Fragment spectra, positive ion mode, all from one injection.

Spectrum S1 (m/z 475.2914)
20-100%: 120.0806 [C8H10N+] 229.1543 [C11H21N2O3+]. 5-20%: 219.1484 [C13H19N2O+] 230.1566. 0-5%: 183.1489 [C10H19N2O+] 247.1434 376.2234.
Interpretation: Ion C25H39N4O5+, likely [M+H]+ of C25H38N4O5; structure open. It comes off at 4.6 min.
Chance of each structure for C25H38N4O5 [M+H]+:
CCC(C)C(NC(=O)C1CCCN1C(=O)C(Cc1ccccc1)NC(=O)C(N)C(C)C)C(=O)O (in silico): 0.12
CC(C)CC(NC(=O)C1CCCN1C(=O)C(Cc1ccccc1)NC(=O)C(N)C(C)C)C(=O)O (in silico): 0.05
not listed: 0.83

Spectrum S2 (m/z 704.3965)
20-100%: 157.1336 [C8H17N2O+] 185.0923 [C8H13N2O3+] 185.1291 [C9H17N2O2+] 242.1479 258.1452 263.1387 [C14H19N2O3+] 329.1824 [C14H25N4O5+] 350.1704 442.2655 [C20H36N5O6+]. 5-20%: 143.1173 [C7H15N2O+] 157.0981 159.0779 201.1229 [C9H17N2O3+] 254.1516 264.1400 284.1463 311.1707 327.2372 [C16H31N4O3+] 351.1721 371.2286 379.2300 414.2742 [C24H36N3O3+].
Interpretation: Ion C34H54N7O9+, likely [M+H]+ of C34H53N7O9; structure open. Class: Polypeptides. It comes off at 4.9 min.

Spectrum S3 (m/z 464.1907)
20-100%: 120.0805 [C8H10N+] 137.0589 [C8H9O2+] 203.0699 [C12H11O3+] 204.0735 288.1585 [C17H22NO3+]. 5-20%: 152.1061 [C9H14NO+] 159.0912 171.0437 [C11H7O2+] 175.0740 [C11H11O2+] 188.0693 [C11H10NO2+] 233.1641 289.1615 464.1920 [precursor]. 0-5%: 112.0753 121.0844 146.0598 [C9H8NO+] 205.0960 234.1696 318.1797.
Interpretation: Ion C23H30NO9+, likely [M+H]+ of C23H29NO9; structure open. It comes off at 5.0 min.
Chance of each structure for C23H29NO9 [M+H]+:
COc1cc(C=CC=CC(=O)N2CCCCC2)ccc1OC1OC(C(=O)O)C(O)C(O)C1O (in silico): 0.22
not listed: 0.78

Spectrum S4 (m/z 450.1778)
20-100%: 189.0545 [C11H9O3+] 274.1435 [C16H20NO3+] 275.1459. 5-20%: 112.0766 132.0134 136.0768 137.0593 [C8H9O2+] 147.0441 [C9H7O2+] 151.0967 [C6H15O4+] 152.1059 [C9H14NO+] 161.0578 171.0466 190.0582 191.0586 256.1251 [C20H16+•] 302.1440 303.9917 388.1168 450.1799 [precursor]. 0-5%: 134.0683 155.1056 [C9H15O2+] 371.2271.
Interpretation: Ion C22H28NO9+, likely [M+H]+ of C22H27NO9; structure open. It comes off at 5.0 min.
Chance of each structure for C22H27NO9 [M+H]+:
O=C(O)C1OC(Oc2cc(C=CC=CC(=O)N3CCCCC3)ccc2O)C(O)C(O)C1O: 0.17
O=C(O)C1OC(Oc2ccc(C=CC=CC(=O)N3CCCCC3)cc2O)C(O)C(O)C1O (in silico): 0.06
not listed: 0.77

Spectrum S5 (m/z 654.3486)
20-100%: 120.0795 [C8H10N+] 121.0846 132.1002 219.1487 [C13H19N2O+] 229.1179 [C10H17N2O4+] 231.1127 [C13H15N2O2+] 247.1444 [C14H19N2O2+] 249.1239 [C13H17N2O3+] 279.1715 376.1858 [C19H26N3O5+]. 5-20%: 133.1017 186.0878 [C7H12N3O3+] 201.1186 220.1474 248.1373 [C13H18N3O2+] 250.1211 [C17H16NO+] 277.1153 280.1746 299.1367 344.1970 [C19H26N3O3+] 348.1860 [C13H26N5O6+] 377.1846 [C23H25N2O3+].
Interpretation: Ion C34H48N5O8+, likely [M+H]+ of C34H47N5O8; structure open. Class: Carboxylic acids and derivatives. It comes off at 5.2 min.
Chance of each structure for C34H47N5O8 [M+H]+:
CC(C)CC(NC(=O)C(Cc1ccccc1)NC(=O)C(CCC(=O)O)NC(=O)C(NC(=O)C(N)Cc1ccccc1)C(C)C)C(=O)O (in silico): 0.14
CCC(C)C(NC(=O)C(Cc1ccccc1)NC(=O)C(CCC(=O)O)NC(=O)C(NC(=O)C(N)Cc1ccccc1)C(C)C)C(=O)O (in silico): 0.03
not listed: 0.83

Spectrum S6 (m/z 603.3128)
20-100%: 132.0802 [C9H10N+] 143.1172 [C7H15N2O+] 159.0914 [C10H11N2+] 171.1120 [C8H15N2O2+] 287.1386 [C16H19N2O3+] 288.1376 298.1170 [C16H16N3O3+] 300.1554 [C13H22N3O5+] 304.1641 [C16H22N3O3+]. 5-20%: 102.0553 [C4H8NO2+] 130.0648 [C9H8N+] 144.0786 144.1219 157.0604 [C6H9N2O3+] 160.0948 170.0600 [C11H8NO+] 270.1224 [C15H16N3O2+] 272.1584 301.1565 305.1667 316.1300 486.2376.
Interpretation: Ion C29H43N6O8+, likely [M+H]+ of C29H42N6O8; structure open. It comes off at 4.7 min.

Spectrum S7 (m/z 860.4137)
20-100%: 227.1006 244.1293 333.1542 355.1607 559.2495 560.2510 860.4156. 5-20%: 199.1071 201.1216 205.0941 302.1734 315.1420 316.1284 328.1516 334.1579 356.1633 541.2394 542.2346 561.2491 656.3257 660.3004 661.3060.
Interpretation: Not annotated. It comes off at 4.2 min.

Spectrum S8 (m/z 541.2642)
20-100%: 120.0806 [C8H10N+] 166.0873 219.1482 [C13H19N2O+] 231.1118 [C13H15N2O2+] 247.1445 [C14H19N2O2+] 277.1176 [C14H17N2O4+]. 5-20%: 102.0549 [C4H8NO2+] 121.0814 136.0786 145.0935 159.0926 187.1428 [C9H19N2O2+] 199.1786 [C11H23N2O+] 201.1223 [C9H17N2O3+] 220.1528 221.1570 229.1187 [C10H17N2O4+] 235.1102 [C17H15O+] 278.1183 295.1282 [C14H19N2O5+] 401.2158 [C21H29N4O4+] 524.2302.
Interpretation: Ion C28H37N4O7+, likely [M+H]+ of C28H36N4O7; structure open. It comes off at 4.4 min.
Chance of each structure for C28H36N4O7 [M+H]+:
CC(C)C(NC(=O)C(N)Cc1ccccc1)C(=O)NC(CCC(=O)O)C(=O)NC(Cc1ccccc1)C(=O)O (in silico): 0.17
not listed: 0.83

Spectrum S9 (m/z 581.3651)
20-100%: 169.0962 [C8H13N2O2+] 229.1538 [C11H21N2O3+]. 5-20%: 141.1022 [C7H13N2O+] 157.1321 185.1283 [C9H17N2O2+] 230.1567 282.1803 [C14H24N3O3+] 300.1915 [C14H26N3O4+] 397.2420 398.2464. 0-5%: 120.0788 158.1359 183.1481 [C10H19N2O+] 187.1071 266.1480 283.1806 325.2239 353.2162 [C17H29N4O4+].
Interpretation: Ion C28H49N6O7+, likely [M+H]+ of C28H48N6O7; structure open. Class: Polypeptides. It comes off at 4.1 min.

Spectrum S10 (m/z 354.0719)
20-100%: 108.0441 110.0598 126.0550 138.0549 170.0267 185.0516 354.0704 [precursor]. 5-20%: 109.0513 121.0526 124.0380 [C6H6NO2+] 136.0395 139.0618 [C7H9NO2+•] 140.0157 142.0338 155.0034 231.0391 306.0691 320.0820 [C15H12F2N3O3+ loss of H2S] 321.0919 [C15H13F2N3O3+•]. 0-5%: 111.0639 172.0224 278.0674.
Interpretation: [M+H]+ of C15H13F2N3O3S. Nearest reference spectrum 4'-O-Demethyl pantoprazole sulfide, S(Cc1[nH]ccc(=O)c1OC)c1nc2ccc(OC(F)F)cc2[nH]1; the fit is partial, so an isomer is as likely. It comes off at 4.8 min.

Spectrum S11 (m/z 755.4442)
20-100%: 246.1440 256.1450 284.1387 [C16H18N3O2+] 296.1968 [C15H26N3O3+] 360.1884 383.2066 529.2803 [C30H41O8+] 530.2780. 5-20%: 125.0707 [C6H9N2O+] 147.0770 [C5H11N2O3+] 197.1305 257.1445 263.1397 [C14H19N2O3+] 266.1481 [C13H20N3O3+] 285.1430 286.1519 355.2151 [C25H27N2+] 361.1959 384.2088 432.2238 [C21H30N5O5+] 496.2910 755.4424 [precursor].
Interpretation: Ion C38H59N8O8+, likely [M+H]+ of C38H58N8O8; structure open. Class: Polypeptides. It comes off at 4.9 min.

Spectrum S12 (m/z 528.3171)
20-100%: 205.0968 [C11H13N2O2+] 302.1494 [C16H20N3O3+]. 5-20%: 188.0695 [C11H10NO2+] 199.1817 206.0996 303.1524. 0-5%: 125.0701 [C6H9N2O+] 147.0764 159.0906 [C10H11N2+] 227.1758 [C12H23N2O2+] 244.1288 304.1556.
Interpretation: Ion C28H42N5O5+, likely [M+H]+ of C28H41N5O5; structure open. It comes off at 4.9 min.

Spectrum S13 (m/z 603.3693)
20-100%: 143.0771 143.1182 [C7H15N2O+] 159.0911 [C10H11N2+] 171.0751 [C7H11N2O3+] 171.1125 [C8H15N2O2+] 172.1124 [C12H14N+] 173.1257 201.1221 [C9H17N2O3+] 213.1544 245.1845 [C12H25N2O3+] 254.1504 [C12H20N3O3+] 259.0924 272.1600 [C12H22N3O4+] 284.1570 297.1552 323.1700 341.1812 355.1947 359.1894 360.1924 454.2671. 5-20%: 183.1104 [C7H13N5O+•].
Interpretation: Ion C27H51N6O9+, likely [M+H]+ of C27H50N6O9; structure open. It comes off at 4.2 min.

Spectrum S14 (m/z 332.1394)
20-100%: 130.0661 [C6H9FNO+] 203.0590 204.0700 [C11H9FN2O+•] 205.0767 231.0542 [C12H8FN2O2+] 231.0876 [C13H13NO3+•] 245.1080 288.1493 [C16H19FN3O+ loss of CO2] 314.1302 [C17H17FN3O2+ loss of H2O] 332.1414 [precursor]. 5-20%: 115.0539 129.0769 182.0853 [C9H11FN2O+•] 219.0916 227.0973 [C14H12FN2+] 227.1187 232.0907 240.1205 246.1138 286.1483 291.0955 315.1357.
Interpretation: Ion C17H19FN3O3+, likely [M+H]+ of C17H18FN3O3; structure open. It comes off at 4.8 min.

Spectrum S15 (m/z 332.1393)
20-100%: 205.0776 [C11H10FN2O+] 231.0552 [C12H8FN2O2+] 245.1084 288.1509 [C16H19FN3O+ loss of CO2] 289.1528 314.1279 [C17H17FN3O2+ loss of H2O] 332.1399 [precursor]. 5-20%: 136.0589 136.1007 138.0625 156.0829 188.0515 [C11H7FNO+] 203.0676 [C10H9N3O2+•] 203.1042 [C11H13N3O+•] 204.0693 [C11H9FN2O+•] 218.0902 227.1065 231.0878 [C13H13NO3+•] 241.0288 286.1332 [C16H17FN3O+ loss of CH2O2] 316.1067 [C16H15FN3O3+ loss of CH4] 330.3318.
Interpretation: Ion C17H19FN3O3+, likely [M+H]+ of C17H18FN3O3; structure open. It comes off at 5.1 min.

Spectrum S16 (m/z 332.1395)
20-100%: 110.0709 [C5H8N3+] 132.0796 [C9H10N+] 178.1324 [C10H16N3+] 188.0704 204.0697 [C11H9FN2O+•] 205.0753 217.0445 223.1548 231.0558 [C12H8FN2O2+] 245.1082 246.1098 251.1489 288.1486 [C16H19FN3O+ loss of CO2] 314.1284 [C17H17FN3O2+ loss of H2O] 316.1059 332.1408 [precursor]. 5-20%: 159.0936 [C7H12FN2O+] 191.0625 203.0567 [C11H9NO3+•] 232.0537 268.1439 289.1534.
Interpretation: Ion C17H19FN3O3+, likely [M+H]+ of C17H18FN3O3; structure open. Class: Quinolines and derivatives. It comes off at 4.6 min.

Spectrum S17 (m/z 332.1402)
20-100%: 204.0724 205.0742 [C14H9N2+] 231.0564 [C12H8FN2O2+] 231.0903 [C16H11N2+] 232.0591 245.1095 [C14H14FN2O+ loss of C3H5NO2] 268.1437 288.1519 [C16H19FN3O+ loss of CO2] 314.1313 [C17H17FN3O2+ loss of H2O] 315.1323 316.1114 332.1421 [precursor]. 5-20%: 144.1059 199.0742 [C13H11O2+] 203.0603 217.0415 [C11H6FN2O2+] 227.1086 [C12H16FO3+] 230.0465 [C12H7FN2O2+•] 246.1096 289.1551 294.1191 330.2256.
Interpretation: Ion C17H19FN3O3+, likely [M+H]+ of C17H18FN3O3; structure open. It comes off at 4.5 min.

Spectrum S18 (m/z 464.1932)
20-100%: 120.0814 [C8H10N+] 188.0713 [C11H10NO2+] 203.0710 [C12H11O3+] 288.1607 [C17H22NO3+]. 5-20%: 137.0604 [C8H9O2+] 146.0598 [C9H8NO+] 152.1075 [C9H14NO+] 159.0911 175.0763 204.0744 205.0974 233.1658 289.1617 464.1921 [precursor]. 0-5%: 112.0757 [C6H10NO+] 143.0489 171.0452 234.1685.
Interpretation: Ion C23H30NO9+, likely [M+H]+ of C23H29NO9; structure open. It comes off at 5.0 min.
Chance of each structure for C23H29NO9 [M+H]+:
COc1cc(C=CC=CC(=O)N2CCCCC2)ccc1OC1OC(C(=O)O)C(O)C(O)C1O (in silico): 0.22
not listed: 0.78

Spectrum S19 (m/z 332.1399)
20-100%: 110.0708 [C5H8N3+] 130.0656 138.0636 143.0703 [C7H11O3+] 146.0605 159.0916 178.1326 [C10H16N3+] 188.0716 [C8H11FNO3+] 204.0660 [C11H10NO3+] 205.0761 223.1545 231.0567 [C12H8FN2O2+] 241.0947 245.1081 251.1507 288.1479 [C16H19FN3O+ loss of CO2] 314.1284 [C17H17FN3O2+ loss of H2O] 316.1071 [C16H15FN3O3+ loss of CH4] 332.1401 [precursor]. 5-20%: 132.0799 [C9H10N+] 289.1532 315.1273.
Interpretation: Ion C17H19FN3O3+, likely [M+H]+ of C17H18FN3O3; structure open. It comes off at 4.5 min.

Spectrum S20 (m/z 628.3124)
20-100%: 120.0807 [C8H10N+] 159.0914 [C10H11N2+] 233.1637 [C14H21N2O+] 351.1339 [C20H19N2O4+] 368.1600 [C20H22N3O4+]. 5-20%: 130.0637 [C9H8N+] 132.0808 [C9H10N+] 136.0773 141.1052 144.0800 [C10H10N+] 160.0947 170.0593 [C11H8NO+] 207.1110 226.1137 [C5H16N5O5+] 234.1683 261.1586 [C15H21N2O2+] 300.1686 [C17H22N3O2+] 323.1439 [C24H19O+] 352.1353 369.1623 626.3414. 0-5%: 208.0578.
Interpretation: Ion C35H42N5O6+, likely [M+H]+ of C35H41N5O6; structure open. It comes off at 5.2 min.
Chance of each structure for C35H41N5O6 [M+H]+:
CCC(C)C(NC(=O)C(N)Cc1ccccc1)C(=O)NC(Cc1c[nH]c2ccccc12)C(=O)NC(Cc1ccc(O)cc1)C(=O)O (in silico): 0.09
CC(C)CC(NC(=O)C(N)Cc1ccccc1)C(=O)NC(Cc1c[nH]c2ccccc12)C(=O)NC(Cc1ccc(O)cc1)C(=O)O (in silico): 0.04
not listed: 0.87

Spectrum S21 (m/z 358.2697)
20-100%: 199.1791 [C11H23N2O+] 245.1839 [C12H25N2O3+]. 5-20%: 102.0578 105.0697 [C8H9+] 106.0644 [C7H8N+] 112.1114 [C7H14N+] 118.0863 [C5H12NO2+] 132.1017 [C6H14NO2+] 138.0677 143.1154 182.0756 183.0738 200.1801 213.0980 219.0908 227.1785 [C17H23+] 229.0444 233.0679 238.0956 246.1911 269.1100 297.1633.
Interpretation: The ion is C18H36N3O4+. It comes off at 4.2 min.
Chance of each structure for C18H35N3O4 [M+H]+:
Leu-leu-leu, CC(C)CC(N)C(=O)NC(CC(C)C)C(=O)NC(CC(C)C)C(=O)O: 0.30
Ile-Ile-Ile, CCC(C)C(N)C(=O)NC(C(=O)NC(C(=O)O)C(C)CC)C(C)CC: 0.16
Leu-Ile-Ile, CCC(C)C(NC(=O)C(NC(=O)C(N)CC(C)C)C(C)CC)C(=O)O: 0.11
Leu-Leu-Ile, CCC(C)C(NC(=O)C(CC(C)C)NC(=O)C(N)CC(C)C)C(=O)O: 0.07
Ile-Ile-Leu, CCC(C)C(N)C(=O)NC(C(=O)NC(CC(C)C)C(=O)O)C(C)CC: 0.04
not listed: 0.32

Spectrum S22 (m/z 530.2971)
20-100%: 127.0864 [C6H11N2O+] 155.0815 [C7H11N2O2+] 229.1544 [C11H21N2O3+]. 5-20%: 120.0795 [C8H10N+] 230.1570 284.1392 [C16H18N3O2+] 302.1490 [C16H20N3O3+]. 0-5%: 156.0844 183.1489 217.1328 [C13H17N2O+] 274.1527 376.2207.
Interpretation: Ion C27H40N5O6+, likely [M+H]+ of C27H39N5O6; structure open. Class: Polypeptides. It comes off at 4.6 min.
Chance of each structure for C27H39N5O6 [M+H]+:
CCC(C)C(NC(=O)C1CCCN1C(=O)C(Cc1ccccc1)NC(=O)C1CCCN1C(=O)CN)C(=O)O: 0.49
CC(C)CC(NC(=O)C1CCCN1C(=O)C(Cc1ccccc1)NC(=O)C1CCCN1C(=O)CN)C(=O)O: 0.21
not listed: 0.30

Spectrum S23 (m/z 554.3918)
20-100%: 199.1804 [C11H23N2O+] 227.1750 [C12H23N2O2+] 229.1548 [C11H21N2O3+]. 5-20%: 200.1836 228.1778 230.1577 328.2226 [C16H30N3O4+]. 0-5%: 326.2435.
Interpretation: Ion C28H52N5O6+, likely [M+H]+ of C28H51N5O6; structure open. It comes off at 4.8 min.

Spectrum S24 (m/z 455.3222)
20-100%: 183.1480 [C10H19N2O+] 185.1661 199.1803 [C11H23N2O+] 211.1419 229.1534 [C11H21N2O3+] 245.1857 [C12H25N2O3+]. 5-20%: 72.0145 110.0712 [C5H8N3+] 116.0692 132.1001 157.0951 159.0909 [C10H11N2+] 177.1103 213.1600 [C11H21N2O2+] 227.1762 [C12H23N2O2+] 230.1586 239.1467 284.1310 315.0823 340.0962 342.2359 [C17H32N3O4+] 391.2299.
Interpretation: Ion C23H43N4O5+, likely [M+H]+ of C23H42N4O5; structure open. Class: Polypeptides. It comes off at 4.5 min.
Chance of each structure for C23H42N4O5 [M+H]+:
CC(C)CC(N)C(=O)NC(CC(C)C)C(=O)N1CCCC1C(=O)NC(CC(C)C)C(=O)O: 0.09
CCC(C)C(N)C(=O)NC(C(=O)N1CCCC1C(=O)NC(C(=O)O)C(C)CC)C(C)CC (in silico): 0.07
CCC(C)C(N)C(=O)NC(CC(C)C)C(=O)N1CCCC1C(=O)NC(C(=O)O)C(C)CC (in silico): 0.03
not listed: 0.81

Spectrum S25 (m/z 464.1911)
20-100%: 203.0698 [C12H11O3+] 288.1587 [C17H22NO3+] 289.1627. 5-20%: 112.0770 137.0588 [C8H9O2+] 171.0415 175.0740 [C11H11O2+] 204.0728 464.1913 [precursor]. 0-5%: 120.0785 143.0493 151.1003 245.0831 299.1331.
Interpretation: Ion C23H30NO9+, likely [M+H]+ of C23H29NO9; structure open. Class: Organooxygen compounds. It comes off at 5.2 min.
Chance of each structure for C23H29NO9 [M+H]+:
COc1cc(C=CC=CC(=O)N2CCCCC2)ccc1OC1OC(C(=O)O)C(O)C(O)C1O (in silico): 0.21
COc1ccc(C=CC=CC(=O)N2CCCCC2)cc1OC1OC(C(=O)O)C(O)C(O)C1O (in silico): 0.03
not listed: 0.76

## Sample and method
The study covers: Homo sapiens, Rattus norvegicus
Instrument: maXis
Preparation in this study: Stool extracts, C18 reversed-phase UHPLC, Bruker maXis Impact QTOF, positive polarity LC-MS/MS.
Sample: material: stool; method: C18 RP-UHPLC, positive mode, Bruker maXis Impact
Dataset: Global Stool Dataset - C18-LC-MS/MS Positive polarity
